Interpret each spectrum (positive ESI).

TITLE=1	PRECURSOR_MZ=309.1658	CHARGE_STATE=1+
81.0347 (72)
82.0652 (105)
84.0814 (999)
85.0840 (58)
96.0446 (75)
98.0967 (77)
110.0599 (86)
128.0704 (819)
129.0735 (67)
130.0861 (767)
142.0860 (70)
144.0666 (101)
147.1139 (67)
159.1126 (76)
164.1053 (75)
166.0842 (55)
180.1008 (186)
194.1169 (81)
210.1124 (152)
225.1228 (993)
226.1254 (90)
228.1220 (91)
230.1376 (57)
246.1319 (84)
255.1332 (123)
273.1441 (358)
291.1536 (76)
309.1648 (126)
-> C12H24N2O7, [M+H]+: fructosyl-lysine or an isomer (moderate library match). NC(CCCCNCC(=O)C(O)C(O)C(O)CO)C(=O)O. Elutes at 14 s.
Fragment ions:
309.1648 = precursor
291.1536 = C12H23N2O6+
273.1441 = C12H21N2O5+
255.1332 = C12H19N2O4+
228.1220 = C11H18NO4+
225.1228 = C11H17N2O3+
210.1124 = C11H16NO3+
194.1169 = C11H16NO2+
180.1008 = C10H14NO2+
142.0860 = C7H12NO2+
130.0861 = C6H12NO2+
128.0704 = C6H10NO2+
110.0599 = C6H8NO+
98.0967 = C6H12N+
96.0446 = C5H6NO+
84.0814 = C5H10N+
82.0652 = C5H8N+

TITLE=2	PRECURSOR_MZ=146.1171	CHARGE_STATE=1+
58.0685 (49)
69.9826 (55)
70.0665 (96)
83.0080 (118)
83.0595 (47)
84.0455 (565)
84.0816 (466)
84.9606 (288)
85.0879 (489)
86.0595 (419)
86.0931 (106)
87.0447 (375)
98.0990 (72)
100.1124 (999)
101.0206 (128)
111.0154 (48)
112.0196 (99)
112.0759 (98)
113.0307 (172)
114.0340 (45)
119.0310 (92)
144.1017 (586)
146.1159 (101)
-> Composition C7H16NO2+; not identified further. Likely class: Carboxylic acids and derivatives. Elutes at 19 s.
Fragment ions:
146.1159 = precursor
112.0759 = C6H10NO+
100.1124 = C6H14N+
87.0447 = C4H7O2+
86.0595 = C4H8NO+
84.0816 = C5H10N+

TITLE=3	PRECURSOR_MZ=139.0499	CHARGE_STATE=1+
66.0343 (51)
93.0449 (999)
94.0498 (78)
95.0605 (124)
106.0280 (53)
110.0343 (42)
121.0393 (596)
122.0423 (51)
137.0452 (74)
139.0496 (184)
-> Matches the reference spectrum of Urocanic acid. Formula C6H6N2O2, ion [M+H]+, structure O=C(O)C=Cc1c[nH]cn1. Class: Organoheterocyclic compounds > Azoles. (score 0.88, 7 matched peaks). Elutes at 21 s.
Fragment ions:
121.0393 = C6H5N2O+
95.0605 = C5H7N2+
93.0449 = C5H5N2+
66.0343 = C4H4N+

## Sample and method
Species: Mus musculus
Instrument: maXis
Preparation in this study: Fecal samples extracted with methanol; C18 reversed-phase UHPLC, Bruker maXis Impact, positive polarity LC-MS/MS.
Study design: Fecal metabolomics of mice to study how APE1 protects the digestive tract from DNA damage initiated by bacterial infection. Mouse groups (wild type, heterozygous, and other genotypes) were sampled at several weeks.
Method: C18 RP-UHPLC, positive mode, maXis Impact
Material: feces
Extract: methanol
Study: SEED Mouse Fecal
Accession: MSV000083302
